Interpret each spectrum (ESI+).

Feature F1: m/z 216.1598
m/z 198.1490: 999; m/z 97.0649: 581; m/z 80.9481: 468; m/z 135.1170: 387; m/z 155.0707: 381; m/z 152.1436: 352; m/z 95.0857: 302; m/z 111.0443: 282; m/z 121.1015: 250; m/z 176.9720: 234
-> The ion is C11H22NO3+. RT 185 s.
Assigned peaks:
  95.0857 C7H11+ (C4H11NO3 lost)
  97.0649 C6H9O+ (C5H13NO2 lost)
  111.0443 C6H7O2+ (C5H15NO lost)
  121.1015 C9H13+ (C2H9NO3 lost)
  135.1170 C10H15+ (CH7NO3 lost)
  152.1436 C10H18N+ (CH2O2 + H2O lost)
  198.1490 C11H20NO2+ (H2O lost)

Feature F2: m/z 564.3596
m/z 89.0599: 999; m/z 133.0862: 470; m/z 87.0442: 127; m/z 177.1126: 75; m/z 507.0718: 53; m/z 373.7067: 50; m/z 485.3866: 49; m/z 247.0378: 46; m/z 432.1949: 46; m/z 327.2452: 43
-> dodecaethylene glycol, OCCOCCOCCOCCOCCOCCOCCOCCOCCOCCOCCOCCO; C24H50O13, [M+NH4]+. No standard was run. Class: Organooxygen compounds. RT 155 s.
Assigned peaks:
  87.0442 C4H7O2+
  89.0599 C4H9O2+
  133.0862 C6H13O3+
  177.1126 C8H17O4+
Possible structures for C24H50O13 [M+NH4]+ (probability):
  dodecaethylene glycol, OCCOCCOCCOCCOCCOCCOCCOCCOCCOCCOCCOCCO: 0.94
  none of these: 0.06

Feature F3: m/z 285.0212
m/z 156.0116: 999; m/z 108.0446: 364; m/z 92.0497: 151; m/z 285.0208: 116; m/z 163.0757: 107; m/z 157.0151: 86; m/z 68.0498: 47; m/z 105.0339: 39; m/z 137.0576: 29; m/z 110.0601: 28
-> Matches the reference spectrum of Sulfachloropyridazine. Formula C10H9ClN4O2S, ion [M+H]+, structure Nc1ccc(S(=O)(=O)Nc2ccc(Cl)nn2)cc1. Ambiguous: Sulfaclozine (Nc1ccc(S(=O)(=O)Nc2cncc(Cl)n2)cc1) fits too. Compound class: Benzenoids / Benzene and substituted derivatives. RT 161 s.
Assigned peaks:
  68.0498 C4H6N+
  92.0497 C6H6N+ (C4H4ClN3O2S lost)
  108.0446 C6H6NO+ (C4H4ClN3OS lost)
  110.0601 C6H8NO+ (C4H2ClN3OS lost)
  156.0116 C6H6NO2S+ (C4H4ClN3 lost)
  285.0208 precursor

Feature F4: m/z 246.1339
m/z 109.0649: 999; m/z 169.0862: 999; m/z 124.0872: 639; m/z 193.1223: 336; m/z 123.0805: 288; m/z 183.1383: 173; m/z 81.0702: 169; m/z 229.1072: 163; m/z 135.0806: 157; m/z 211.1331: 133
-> C11H20NO5+; most likely C11H16O5 as [M+NH4]+. No structure assigned. RT 170 s.
Assigned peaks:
  81.0702 C6H9+ (C5H11NO5 lost)
  109.0649 C7H9O+ (C4H11NO4 lost)
  123.0805 C8H11O+ (C3H9NO4 lost)
  135.0806 C9H11O+ (C2H9NO4 lost)
  169.0862 C9H13O3+ (C2H7NO2 lost)
  229.1072 C11H17O5+ (NH3 lost)

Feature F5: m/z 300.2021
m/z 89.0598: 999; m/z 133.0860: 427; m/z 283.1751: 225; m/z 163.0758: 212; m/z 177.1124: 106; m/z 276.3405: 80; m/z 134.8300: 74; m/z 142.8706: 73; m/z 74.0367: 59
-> Hexaethylene glycol, OCCOCCOCCOCCOCCOCCO; C12H26O7, [M+NH4]+. No standard was run. Class: Organooxygen compounds. RT 118 s.
Assigned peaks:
  89.0598 C4H9O2+
  133.0860 C6H13O3+ (C6H17NO4 lost)
  163.0758 C10H11O2+ (C2H19NO5 lost)
  283.1751 C12H27O7+ (NH3 lost)
Possible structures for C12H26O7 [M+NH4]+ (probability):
  Hexaethylene glycol, OCCOCCOCCOCCOCCOCCO: 0.94
  none of these: 0.06

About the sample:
Acquired on: Q Exactive
Run type: blank
Method: C18 positive mode DDA Q Exactive
Title: Maternal Infant Mouse Antibiotics
Tags: antibiotics, milk
